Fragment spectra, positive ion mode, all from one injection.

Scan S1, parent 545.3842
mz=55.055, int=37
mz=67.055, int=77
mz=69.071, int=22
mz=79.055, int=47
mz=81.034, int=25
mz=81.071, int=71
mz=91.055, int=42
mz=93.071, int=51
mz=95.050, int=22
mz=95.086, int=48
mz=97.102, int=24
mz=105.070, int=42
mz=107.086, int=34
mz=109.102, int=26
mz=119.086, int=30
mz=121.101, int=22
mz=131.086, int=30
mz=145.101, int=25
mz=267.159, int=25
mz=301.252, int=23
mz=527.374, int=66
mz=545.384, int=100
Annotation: Ion formula C33H53O6+; adduct and structure open. (p = 0.94). Energy setting: 27.5.
Peaks: 55.055: C4H7+; 67.055: C5H7+; 69.071: C5H9+; 79.055: C6H7+; 81.034: C5H5O+; 81.071: C6H9+; 91.055: C7H7+; 93.071: C7H9+; 95.050: C6H7O+; 95.086: C7H11+; 97.102: C7H13+; 105.070: C8H9+; 107.086: C8H11+; 109.102: C8H13+; 119.086: C9H11+; 121.101: C9H13+; 131.086: C10H11+; 145.101: C11H13+; 267.159: C15H23O4+; 527.374: C33H51O5+; 545.384: C33H53O6+ precursor

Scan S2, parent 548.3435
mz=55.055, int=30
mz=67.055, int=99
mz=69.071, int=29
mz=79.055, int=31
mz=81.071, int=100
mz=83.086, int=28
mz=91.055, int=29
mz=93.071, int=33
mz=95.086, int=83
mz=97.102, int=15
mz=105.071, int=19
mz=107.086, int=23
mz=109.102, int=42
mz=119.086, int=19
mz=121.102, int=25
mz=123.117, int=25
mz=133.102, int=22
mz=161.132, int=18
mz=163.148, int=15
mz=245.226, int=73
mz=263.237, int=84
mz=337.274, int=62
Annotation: C27H50NO10+; most likely C27H46O10 as [M+NH4]+. No structure assigned. Likely class: Fatty Acyls. (p = 0.99). Energy setting: 27.5.
Possible structures for C27H46O10 [M+NH4]+ (probability): CCCCCC=CCC=CCCCCCCCC(=O)OCC(O)COC1OC(C(=O)O)C(O)C(O)C1O, p=20%; other, p=80%
Peaks: 55.055: C4H7+; 67.055: C5H7+; 69.071: C5H9+; 79.055: C6H7+; 81.071: C6H9+; 83.086: C6H11+; 91.055: C7H7+; 93.071: C7H9+; 95.086: C7H11+; 97.102: C7H13+; 105.071: C8H9+; 107.086: C8H11+; 109.102: C8H13+; 119.086: C9H11+; 121.102: C9H13+; 123.117: C9H15+; 133.102: C10H13+; 161.132: C12H17+; 163.148: C12H19+; 245.226: C18H29+; 263.237: C18H31O+; 337.274: C21H37O3+

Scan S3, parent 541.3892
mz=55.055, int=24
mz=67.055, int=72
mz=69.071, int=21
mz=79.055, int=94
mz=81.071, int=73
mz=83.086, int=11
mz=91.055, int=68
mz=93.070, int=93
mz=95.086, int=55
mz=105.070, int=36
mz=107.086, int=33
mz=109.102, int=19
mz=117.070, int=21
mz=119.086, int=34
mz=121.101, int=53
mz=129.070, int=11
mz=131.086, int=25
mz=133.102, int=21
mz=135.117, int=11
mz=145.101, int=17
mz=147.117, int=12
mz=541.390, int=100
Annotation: Ion formula C34H53O5+; adduct and structure open. (p = 0.98). Energy setting: 27.5.
Peaks: 55.055: C4H7+; 67.055: C5H7+; 69.071: C5H9+; 79.055: C6H7+; 81.071: C6H9+; 83.086: C6H11+; 91.055: C7H7+; 93.070: C7H9+; 95.086: C7H11+; 105.070: C8H9+; 107.086: C8H11+; 109.102: C8H13+; 117.070: C9H9+; 119.086: C9H11+; 121.101: C9H13+; 129.070: C10H9+; 131.086: C10H11+; 133.102: C10H13+; 135.117: C10H15+; 145.101: C11H13+; 147.117: C11H15+; 541.390: C34H53O5+ precursor

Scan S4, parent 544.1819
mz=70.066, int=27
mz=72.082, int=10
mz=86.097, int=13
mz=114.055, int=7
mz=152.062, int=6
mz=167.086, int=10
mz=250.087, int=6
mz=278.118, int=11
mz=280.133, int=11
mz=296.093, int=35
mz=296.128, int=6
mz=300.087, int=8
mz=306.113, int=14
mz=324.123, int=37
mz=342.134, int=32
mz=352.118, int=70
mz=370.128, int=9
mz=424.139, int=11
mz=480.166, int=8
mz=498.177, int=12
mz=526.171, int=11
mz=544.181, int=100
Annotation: Ion formula C27H30NO11+; adduct and structure open. (p = 0.93). Energy setting: 27.5.
Peaks: 70.066: C4H8N+; 72.082: C4H10N+; 86.097: C5H12N+; 114.055: C5H8NO2+; 167.086: C13H11+; 250.087: C16H12NO2+; 278.118: C18H16NO2+; 280.133: C18H18NO2+; 296.093: C17H14NO4+; 296.128: C18H18NO3+; 300.087: C16H14NO5+; 306.113: C19H16NO3+; 324.123: C19H18NO4+; 342.134: C19H20NO5+; 352.118: C20H18NO5+; 424.139: C23H22NO7+; 480.166: C26H26NO8+; 498.177: C26H28NO9+; 526.171: C27H28NO10+; 544.181: C27H30NO11+ precursor

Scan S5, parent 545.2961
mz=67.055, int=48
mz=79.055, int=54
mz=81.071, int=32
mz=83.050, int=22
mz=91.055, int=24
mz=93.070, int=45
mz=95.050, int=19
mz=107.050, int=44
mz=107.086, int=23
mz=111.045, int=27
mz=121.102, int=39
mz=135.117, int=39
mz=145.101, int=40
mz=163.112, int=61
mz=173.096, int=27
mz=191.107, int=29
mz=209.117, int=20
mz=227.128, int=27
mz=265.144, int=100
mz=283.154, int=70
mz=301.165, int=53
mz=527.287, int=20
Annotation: C27H45O11+; most likely C27H44O11 as [M+H]+. No structure assigned. (p = 0.85). Energy setting: 27.5.
Peaks: 67.055: C5H7+; 79.055: C6H7+; 81.071: C6H9+; 83.050: C5H7O+; 91.055: C7H7+; 93.070: C7H9+; 95.050: C6H7O+; 107.050: C7H7O+; 107.086: C8H11+; 111.045: C6H7O2+; 121.102: C9H13+; 135.117: C10H15+; 145.101: C11H13+; 163.112: C11H15O+; 173.096: C12H13O+; 191.107: C12H15O2+; 209.117: C12H17O3+; 227.128: C12H19O4+; 265.144: C15H21O4+; 283.154: C15H23O5+; 301.165: C15H25O6+; 527.287: C27H43O10+

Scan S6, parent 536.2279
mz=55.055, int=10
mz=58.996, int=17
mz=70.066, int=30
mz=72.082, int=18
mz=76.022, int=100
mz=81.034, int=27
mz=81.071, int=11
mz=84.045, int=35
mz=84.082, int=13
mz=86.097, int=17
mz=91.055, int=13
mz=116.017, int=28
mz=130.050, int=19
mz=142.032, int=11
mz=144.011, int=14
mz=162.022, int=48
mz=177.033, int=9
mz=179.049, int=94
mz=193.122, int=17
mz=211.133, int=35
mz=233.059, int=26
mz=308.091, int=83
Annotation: C22H38N3O10S+; most likely C22H37N3O10S as [M+H]+. No structure assigned. Likely class: Carboxylic acids and derivatives. (p = 0.97). Energy setting: 27.5.
Peaks: 55.055: C4H7+; 58.996: C2H3S+; 70.066: C4H8N+; 72.082: C4H10N+; 76.022: C2H6NS+; 81.034: C5H5O+; 81.071: C6H9+; 84.045: C4H6NO+; 84.082: C5H10N+; 86.097: C5H12N+; 91.055: C7H7+; 116.017: C4H6NOS+; 130.050: C5H8NO3+; 142.032: C6H8NOS+; 144.011: C5H6NO2S+; 162.022: C5H8NO3S+; 177.033: C5H9N2O3S+; 193.122: C12H17O2+; 211.133: C12H19O3+; 233.059: C8H13N2O4S+; 308.091: C10H18N3O6S+

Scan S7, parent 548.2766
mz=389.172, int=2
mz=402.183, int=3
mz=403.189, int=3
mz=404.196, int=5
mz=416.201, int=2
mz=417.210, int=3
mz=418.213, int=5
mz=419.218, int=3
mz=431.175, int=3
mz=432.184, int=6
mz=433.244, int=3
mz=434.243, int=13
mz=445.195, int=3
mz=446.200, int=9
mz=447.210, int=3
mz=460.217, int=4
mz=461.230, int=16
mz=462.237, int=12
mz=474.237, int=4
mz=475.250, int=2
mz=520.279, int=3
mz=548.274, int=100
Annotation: Unknown. Energy setting: 27.5.

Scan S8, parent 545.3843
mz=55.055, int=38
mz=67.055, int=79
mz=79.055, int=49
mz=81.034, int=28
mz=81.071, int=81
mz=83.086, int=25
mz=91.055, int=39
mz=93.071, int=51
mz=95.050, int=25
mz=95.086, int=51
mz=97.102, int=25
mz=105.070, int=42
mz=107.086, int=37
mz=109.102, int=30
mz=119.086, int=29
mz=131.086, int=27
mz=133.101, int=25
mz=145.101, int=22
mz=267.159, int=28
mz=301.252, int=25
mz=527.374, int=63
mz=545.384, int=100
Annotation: Ion formula C33H53O6+; adduct and structure open. (p = 0.94). Energy setting: 27.5.
Peaks: 55.055: C4H7+; 67.055: C5H7+; 79.055: C6H7+; 81.034: C5H5O+; 81.071: C6H9+; 83.086: C6H11+; 91.055: C7H7+; 93.071: C7H9+; 95.050: C6H7O+; 95.086: C7H11+; 97.102: C7H13+; 105.070: C8H9+; 107.086: C8H11+; 109.102: C8H13+; 119.086: C9H11+; 131.086: C10H11+; 133.101: C10H13+; 145.101: C11H13+; 267.159: C15H23O4+; 527.374: C33H51O5+; 545.384: C33H53O6+ precursor

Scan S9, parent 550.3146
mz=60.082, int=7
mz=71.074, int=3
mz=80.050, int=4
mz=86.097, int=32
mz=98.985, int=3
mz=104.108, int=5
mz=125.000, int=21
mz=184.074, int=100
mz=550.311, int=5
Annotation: Ion formula C26H49NO9P+; adduct and structure open. Likely class: Glycerophospholipids. (p = 0.93). Energy setting: 27.5.
Peaks: 60.082: C3H10N+; 86.097: C5H12N+; 104.108: C5H14NO+; 125.000: C2H6O4P+; 184.074: C5H15NO4P+; 550.311: C26H49NO9P+ precursor

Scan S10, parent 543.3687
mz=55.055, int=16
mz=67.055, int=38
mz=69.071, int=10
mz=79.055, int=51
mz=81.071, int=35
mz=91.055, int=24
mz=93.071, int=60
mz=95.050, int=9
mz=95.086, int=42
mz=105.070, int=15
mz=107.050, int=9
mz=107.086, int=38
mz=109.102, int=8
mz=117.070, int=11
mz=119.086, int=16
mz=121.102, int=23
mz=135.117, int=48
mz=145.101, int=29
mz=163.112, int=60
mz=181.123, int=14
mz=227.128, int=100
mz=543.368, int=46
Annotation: Ion formula C33H51O6+; adduct and structure open. (p = 0.94). Energy setting: 27.5.
Peaks: 55.055: C4H7+; 67.055: C5H7+; 69.071: C5H9+; 79.055: C6H7+; 81.071: C6H9+; 91.055: C7H7+; 93.071: C7H9+; 95.050: C6H7O+; 95.086: C7H11+; 105.070: C8H9+; 107.050: C7H7O+; 107.086: C8H11+; 109.102: C8H13+; 117.070: C9H9+; 119.086: C9H11+; 121.102: C9H13+; 135.117: C10H15+; 145.101: C11H13+; 163.112: C11H15O+; 181.123: C11H17O2+; 227.128: C12H19O4+; 543.368: C33H51O6+ precursor

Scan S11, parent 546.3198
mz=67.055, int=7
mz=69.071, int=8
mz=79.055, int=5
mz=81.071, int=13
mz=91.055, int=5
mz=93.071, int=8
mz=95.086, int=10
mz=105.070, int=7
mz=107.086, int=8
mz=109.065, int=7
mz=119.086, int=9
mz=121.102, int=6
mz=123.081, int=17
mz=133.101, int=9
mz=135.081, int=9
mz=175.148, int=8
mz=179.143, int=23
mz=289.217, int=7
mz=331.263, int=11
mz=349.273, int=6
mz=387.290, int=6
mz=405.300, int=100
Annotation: Ion formula C27H49NO8P+; adduct and structure open. Likely class: Glycerophospholipids. (p = 0.96). Energy setting: 27.5.
Peaks: 67.055: C5H7+; 69.071: C5H9+; 79.055: C6H7+; 81.071: C6H9+; 91.055: C7H7+; 93.071: C7H9+; 95.086: C7H11+; 105.070: C8H9+; 107.086: C8H11+; 109.065: C7H9O+; 119.086: C9H11+; 121.102: C9H13+; 123.081: C8H11O+; 133.101: C10H13+; 135.081: C9H11O+; 175.148: C13H19+; 179.143: C12H19O+; 289.217: C19H29O2+; 331.263: C22H35O2+; 387.290: C25H39O3+; 405.300: C25H41O4+

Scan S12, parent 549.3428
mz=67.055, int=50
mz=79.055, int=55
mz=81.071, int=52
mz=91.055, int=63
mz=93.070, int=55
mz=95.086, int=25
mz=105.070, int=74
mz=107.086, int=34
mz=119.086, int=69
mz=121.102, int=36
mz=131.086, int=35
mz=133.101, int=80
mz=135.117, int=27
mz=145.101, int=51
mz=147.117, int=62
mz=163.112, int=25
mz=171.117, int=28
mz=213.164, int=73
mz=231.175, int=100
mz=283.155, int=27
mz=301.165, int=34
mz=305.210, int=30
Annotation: Ion formula C31H49O8+; adduct and structure open. (p = 0.92). Energy setting: 27.5.
Peaks: 67.055: C5H7+; 79.055: C6H7+; 81.071: C6H9+; 91.055: C7H7+; 93.070: C7H9+; 95.086: C7H11+; 105.070: C8H9+; 107.086: C8H11+; 119.086: C9H11+; 121.102: C9H13+; 131.086: C10H11+; 133.101: C10H13+; 135.117: C10H15+; 145.101: C11H13+; 147.117: C11H15+; 163.112: C11H15O+; 171.117: C13H15+; 213.164: C16H21+; 231.175: C16H23O+; 283.155: C15H23O5+; 301.165: C15H25O6+

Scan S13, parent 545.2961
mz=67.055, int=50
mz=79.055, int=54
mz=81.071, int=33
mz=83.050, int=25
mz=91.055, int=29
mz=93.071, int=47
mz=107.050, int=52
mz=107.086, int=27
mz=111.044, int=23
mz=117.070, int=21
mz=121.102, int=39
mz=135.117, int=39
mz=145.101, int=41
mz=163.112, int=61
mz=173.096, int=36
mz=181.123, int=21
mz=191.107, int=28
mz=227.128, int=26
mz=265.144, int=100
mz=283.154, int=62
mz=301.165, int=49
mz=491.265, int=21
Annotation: C27H45O11+; most likely C27H44O11 as [M+H]+. No structure assigned. (p = 0.85). Energy setting: 27.5.
Peaks: 67.055: C5H7+; 79.055: C6H7+; 81.071: C6H9+; 83.050: C5H7O+; 91.055: C7H7+; 93.071: C7H9+; 107.050: C7H7O+; 107.086: C8H11+; 111.044: C6H7O2+; 117.070: C9H9+; 121.102: C9H13+; 135.117: C10H15+; 145.101: C11H13+; 163.112: C11H15O+; 173.096: C12H13O+; 181.123: C11H17O2+; 191.107: C12H15O2+; 227.128: C12H19O4+; 265.144: C15H21O4+; 283.154: C15H23O5+; 301.165: C15H25O6+; 491.265: C27H39O8+

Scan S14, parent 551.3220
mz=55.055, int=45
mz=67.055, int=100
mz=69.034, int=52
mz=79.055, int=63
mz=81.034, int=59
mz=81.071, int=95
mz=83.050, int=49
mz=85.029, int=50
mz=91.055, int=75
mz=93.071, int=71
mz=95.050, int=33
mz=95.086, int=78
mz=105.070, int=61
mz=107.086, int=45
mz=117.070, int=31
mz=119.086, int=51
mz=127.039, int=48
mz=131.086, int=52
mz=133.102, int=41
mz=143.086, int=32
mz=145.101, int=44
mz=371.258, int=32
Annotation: Ion formula C30H47O9+; adduct and structure open. (p = 0.97). Energy setting: 27.5.
Peaks: 55.055: C4H7+; 67.055: C5H7+; 69.034: C4H5O+; 79.055: C6H7+; 81.034: C5H5O+; 81.071: C6H9+; 83.050: C5H7O+; 85.029: C4H5O2+; 91.055: C7H7+; 93.071: C7H9+; 95.050: C6H7O+; 95.086: C7H11+; 105.070: C8H9+; 107.086: C8H11+; 117.070: C9H9+; 119.086: C9H11+; 127.039: C6H7O3+; 131.086: C10H11+; 133.102: C10H13+; 143.086: C11H11+; 145.101: C11H13+; 371.258: C24H35O3+

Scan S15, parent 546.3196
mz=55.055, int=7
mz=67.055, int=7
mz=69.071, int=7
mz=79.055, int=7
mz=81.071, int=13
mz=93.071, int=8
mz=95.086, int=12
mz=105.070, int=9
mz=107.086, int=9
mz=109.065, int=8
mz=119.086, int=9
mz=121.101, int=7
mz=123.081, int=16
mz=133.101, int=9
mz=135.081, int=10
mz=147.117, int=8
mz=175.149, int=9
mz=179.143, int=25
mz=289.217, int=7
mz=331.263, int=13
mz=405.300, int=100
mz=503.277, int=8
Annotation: Ion formula C27H49NO8P+; adduct and structure open. Likely class: Glycerophospholipids. (p = 0.96). Energy setting: 27.5.
Peaks: 55.055: C4H7+; 67.055: C5H7+; 69.071: C5H9+; 79.055: C6H7+; 81.071: C6H9+; 93.071: C7H9+; 95.086: C7H11+; 105.070: C8H9+; 107.086: C8H11+; 109.065: C7H9O+; 119.086: C9H11+; 121.101: C9H13+; 123.081: C8H11O+; 133.101: C10H13+; 135.081: C9H11O+; 147.117: C11H15+; 175.149: C13H19+; 179.143: C12H19O+; 289.217: C19H29O2+; 331.263: C22H35O2+; 405.300: C25H41O4+; 503.277: C25H44O8P+

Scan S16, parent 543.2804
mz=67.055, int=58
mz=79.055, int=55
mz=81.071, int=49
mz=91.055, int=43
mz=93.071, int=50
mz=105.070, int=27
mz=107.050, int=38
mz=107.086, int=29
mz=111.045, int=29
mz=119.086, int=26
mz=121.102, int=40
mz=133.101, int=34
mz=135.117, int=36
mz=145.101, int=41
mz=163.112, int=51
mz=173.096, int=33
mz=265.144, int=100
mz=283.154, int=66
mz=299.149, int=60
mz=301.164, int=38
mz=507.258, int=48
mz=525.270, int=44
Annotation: Ion formula C27H43O11+; adduct and structure open. (p = 1.00). Energy setting: 27.5.
Peaks: 67.055: C5H7+; 79.055: C6H7+; 81.071: C6H9+; 91.055: C7H7+; 93.071: C7H9+; 105.070: C8H9+; 107.050: C7H7O+; 107.086: C8H11+; 111.045: C6H7O2+; 119.086: C9H11+; 121.102: C9H13+; 133.101: C10H13+; 135.117: C10H15+; 145.101: C11H13+; 163.112: C11H15O+; 173.096: C12H13O+; 265.144: C15H21O4+; 283.154: C15H23O5+; 299.149: C15H23O6+; 525.270: C27H41O10+

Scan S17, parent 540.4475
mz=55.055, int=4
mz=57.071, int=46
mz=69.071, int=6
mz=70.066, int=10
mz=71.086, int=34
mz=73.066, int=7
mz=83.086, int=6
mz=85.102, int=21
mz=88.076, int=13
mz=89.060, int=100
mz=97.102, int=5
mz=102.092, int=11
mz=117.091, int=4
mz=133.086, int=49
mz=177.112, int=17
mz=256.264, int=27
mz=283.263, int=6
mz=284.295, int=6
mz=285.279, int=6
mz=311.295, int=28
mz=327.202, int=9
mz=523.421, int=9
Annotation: Ion formula C28H62NO8+; adduct and structure open. Likely class: Organooxygen compounds. (p = 1.00). Energy setting: 27.5.
Peaks: 55.055: C4H7+; 57.071: C4H9+; 69.071: C5H9+; 71.086: C5H11+; 73.066: C4H9O+; 83.086: C6H11+; 85.102: C6H13+; 97.102: C7H13+; 117.091: C6H13O2+; 256.264: C16H34NO+; 283.263: C18H35O2+; 284.295: C18H38NO+; 285.279: C18H37O2+; 327.202: C14H31O8+; 523.421: C28H59O8+

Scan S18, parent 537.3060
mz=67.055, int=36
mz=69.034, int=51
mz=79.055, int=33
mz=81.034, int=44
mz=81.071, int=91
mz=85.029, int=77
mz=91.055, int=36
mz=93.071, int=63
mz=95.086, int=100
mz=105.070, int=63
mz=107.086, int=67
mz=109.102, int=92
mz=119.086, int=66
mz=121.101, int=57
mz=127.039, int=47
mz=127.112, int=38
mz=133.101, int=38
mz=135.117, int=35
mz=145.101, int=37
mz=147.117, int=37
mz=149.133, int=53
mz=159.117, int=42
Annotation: Tentative composition C29H45O9+. (p = 0.81). Energy setting: 27.5.
Peaks: 67.055: C5H7+; 69.034: C4H5O+; 79.055: C6H7+; 81.034: C5H5O+; 81.071: C6H9+; 85.029: C4H5O2+; 91.055: C7H7+; 93.071: C7H9+; 95.086: C7H11+; 105.070: C8H9+; 107.086: C8H11+; 109.102: C8H13+; 119.086: C9H11+; 121.101: C9H13+; 127.039: C6H7O3+; 127.112: C8H15O+; 133.101: C10H13+; 135.117: C10H15+; 145.101: C11H13+; 147.117: C11H15+; 149.133: C11H17+; 159.117: C12H15+

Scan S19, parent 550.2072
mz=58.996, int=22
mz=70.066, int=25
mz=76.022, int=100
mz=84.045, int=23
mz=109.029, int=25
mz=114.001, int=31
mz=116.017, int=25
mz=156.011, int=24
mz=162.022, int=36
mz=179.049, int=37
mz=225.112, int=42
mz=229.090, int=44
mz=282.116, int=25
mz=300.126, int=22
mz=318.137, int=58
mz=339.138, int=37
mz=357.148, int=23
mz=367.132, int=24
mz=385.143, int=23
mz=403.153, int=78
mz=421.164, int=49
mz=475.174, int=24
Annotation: C22H36N3O11S+; most likely C22H35N3O11S as [M+H]+. No structure assigned. Likely class: Carboxylic acids and derivatives. (p = 0.95). Energy setting: 27.5.
Peaks: 58.996: C2H3S+; 70.066: C4H8N+; 76.022: C2H6NS+; 84.045: C4H6NO+; 109.029: C6H5O2+; 114.001: C4H4NOS+; 116.017: C4H6NOS+; 156.011: C6H6NO2S+; 162.022: C5H8NO3S+; 225.112: C12H17O4+; 229.090: C11H17O3S+; 282.116: C14H20NO3S+; 318.137: C14H24NO5S+; 339.138: C16H23N2O4S+; 357.148: C16H25N2O5S+; 403.153: C17H27N2O7S+

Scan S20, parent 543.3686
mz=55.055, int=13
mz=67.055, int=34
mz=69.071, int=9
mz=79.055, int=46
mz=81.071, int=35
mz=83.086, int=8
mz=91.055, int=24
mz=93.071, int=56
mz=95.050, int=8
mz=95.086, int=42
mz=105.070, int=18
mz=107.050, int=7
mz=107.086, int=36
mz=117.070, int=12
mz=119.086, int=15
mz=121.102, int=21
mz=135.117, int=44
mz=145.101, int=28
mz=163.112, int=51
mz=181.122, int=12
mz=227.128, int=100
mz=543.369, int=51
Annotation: Ion formula C33H51O6+; adduct and structure open. (p = 0.94). Energy setting: 27.5.
Peaks: 55.055: C4H7+; 67.055: C5H7+; 69.071: C5H9+; 79.055: C6H7+; 81.071: C6H9+; 83.086: C6H11+; 91.055: C7H7+; 93.071: C7H9+; 95.050: C6H7O+; 95.086: C7H11+; 105.070: C8H9+; 107.050: C7H7O+; 107.086: C8H11+; 117.070: C9H9+; 119.086: C9H11+; 121.102: C9H13+; 135.117: C10H15+; 145.101: C11H13+; 163.112: C11H15O+; 181.122: C11H17O2+; 227.128: C12H19O4+; 543.369: C33H51O6+ precursor

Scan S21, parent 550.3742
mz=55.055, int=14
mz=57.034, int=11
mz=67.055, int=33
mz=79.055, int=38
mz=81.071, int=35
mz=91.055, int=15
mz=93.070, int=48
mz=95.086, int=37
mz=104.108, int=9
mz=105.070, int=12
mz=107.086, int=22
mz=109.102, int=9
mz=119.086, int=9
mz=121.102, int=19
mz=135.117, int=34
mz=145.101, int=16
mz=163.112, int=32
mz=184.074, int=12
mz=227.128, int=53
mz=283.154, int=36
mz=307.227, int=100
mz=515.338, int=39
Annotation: C31H52NO7+; most likely C31H48O7 as [M+NH4]+. No structure assigned. (p = 0.97). Energy setting: 27.5.
Peaks: 55.055: C4H7+; 57.034: C3H5O+; 67.055: C5H7+; 79.055: C6H7+; 81.071: C6H9+; 91.055: C7H7+; 93.070: C7H9+; 95.086: C7H11+; 105.070: C8H9+; 107.086: C8H11+; 109.102: C8H13+; 119.086: C9H11+; 121.102: C9H13+; 135.117: C10H15+; 145.101: C11H13+; 163.112: C11H15O+; 184.074: C9H12O4+•; 227.128: C12H19O4+; 283.154: C15H23O5+; 307.227: C19H31O3+; 515.338: C31H47O6+

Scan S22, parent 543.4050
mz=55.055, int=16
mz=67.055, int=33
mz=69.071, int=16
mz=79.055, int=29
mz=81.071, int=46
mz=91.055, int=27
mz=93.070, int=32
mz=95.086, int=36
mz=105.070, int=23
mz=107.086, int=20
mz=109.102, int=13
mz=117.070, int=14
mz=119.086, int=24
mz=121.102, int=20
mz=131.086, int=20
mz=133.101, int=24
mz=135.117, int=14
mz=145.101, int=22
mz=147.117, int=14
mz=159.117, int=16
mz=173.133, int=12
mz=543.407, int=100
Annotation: Ion formula C34H55O5+; adduct and structure open. (p = 0.93). Energy setting: 27.5.
Peaks: 55.055: C4H7+; 67.055: C5H7+; 69.071: C5H9+; 79.055: C6H7+; 81.071: C6H9+; 91.055: C7H7+; 93.070: C7H9+; 95.086: C7H11+; 105.070: C8H9+; 107.086: C8H11+; 109.102: C8H13+; 117.070: C9H9+; 119.086: C9H11+; 121.102: C9H13+; 131.086: C10H11+; 133.101: C10H13+; 135.117: C10H15+; 145.101: C11H13+; 147.117: C11H15+; 159.117: C12H15+; 173.133: C13H17+; 543.407: C34H55O5+ precursor

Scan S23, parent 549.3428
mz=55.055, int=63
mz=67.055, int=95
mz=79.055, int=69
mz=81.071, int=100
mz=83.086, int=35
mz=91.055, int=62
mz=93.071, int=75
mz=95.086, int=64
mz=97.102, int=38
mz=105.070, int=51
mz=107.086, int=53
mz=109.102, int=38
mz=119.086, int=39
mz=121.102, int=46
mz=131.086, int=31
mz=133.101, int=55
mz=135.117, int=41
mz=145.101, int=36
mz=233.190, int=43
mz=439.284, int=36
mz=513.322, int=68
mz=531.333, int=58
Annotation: Ion formula C31H49O8+; adduct and structure open. (p = 0.97). Energy setting: 27.5.
Peaks: 55.055: C4H7+; 67.055: C5H7+; 79.055: C6H7+; 81.071: C6H9+; 83.086: C6H11+; 91.055: C7H7+; 93.071: C7H9+; 95.086: C7H11+; 97.102: C7H13+; 105.070: C8H9+; 107.086: C8H11+; 109.102: C8H13+; 119.086: C9H11+; 121.102: C9H13+; 131.086: C10H11+; 133.101: C10H13+; 135.117: C10H15+; 145.101: C11H13+; 233.190: C16H25O+; 513.322: C31H45O6+; 531.333: C31H47O7+

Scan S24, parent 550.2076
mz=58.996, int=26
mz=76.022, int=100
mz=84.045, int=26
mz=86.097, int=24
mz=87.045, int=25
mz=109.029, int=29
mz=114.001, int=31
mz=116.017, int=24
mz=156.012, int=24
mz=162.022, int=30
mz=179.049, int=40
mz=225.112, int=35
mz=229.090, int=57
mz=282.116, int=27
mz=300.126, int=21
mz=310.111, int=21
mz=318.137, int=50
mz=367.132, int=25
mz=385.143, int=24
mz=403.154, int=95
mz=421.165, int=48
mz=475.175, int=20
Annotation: C22H36N3O11S+; most likely C22H35N3O11S as [M+H]+. No structure assigned. Likely class: Carboxylic acids and derivatives. (p = 0.94). Energy setting: 27.5.
Peaks: 58.996: C2H3S+; 76.022: C2H6NS+; 84.045: C4H6NO+; 86.097: C5H12N+; 87.045: C4H7O2+; 109.029: C6H5O2+; 114.001: C4H4NOS+; 116.017: C4H6NOS+; 156.012: C6H6NO2S+; 162.022: C5H8NO3S+; 179.049: C5H11N2O3S+; 225.112: C12H17O4+; 229.090: C11H17O3S+; 282.116: C14H20NO3S+; 310.111: C15H20NO4S+; 318.137: C14H24NO5S+; 367.132: C17H23N2O5S+; 385.143: C17H25N2O6S+; 403.154: C17H27N2O7S+; 421.165: C17H29N2O8S+; 475.175: C20H31N2O9S+

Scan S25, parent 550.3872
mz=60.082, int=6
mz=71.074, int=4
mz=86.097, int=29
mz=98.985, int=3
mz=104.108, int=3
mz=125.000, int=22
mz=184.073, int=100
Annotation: lysophosphatidylcholine; LPC 20:1; C28H56NO7P; [M+H]+. Energy setting: 27.5.
Peaks: 60.082: C3H10N+; 86.097: C5H12N+; 125.000: C2H6O4P+; 184.073: C5H15NO4P+

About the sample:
Species named by the depositors: Lycium chinense
Mass spectrometer: Q Exactive
Study: Reference metabolome of Lycium chinense, several tissues, redundant spectra removed
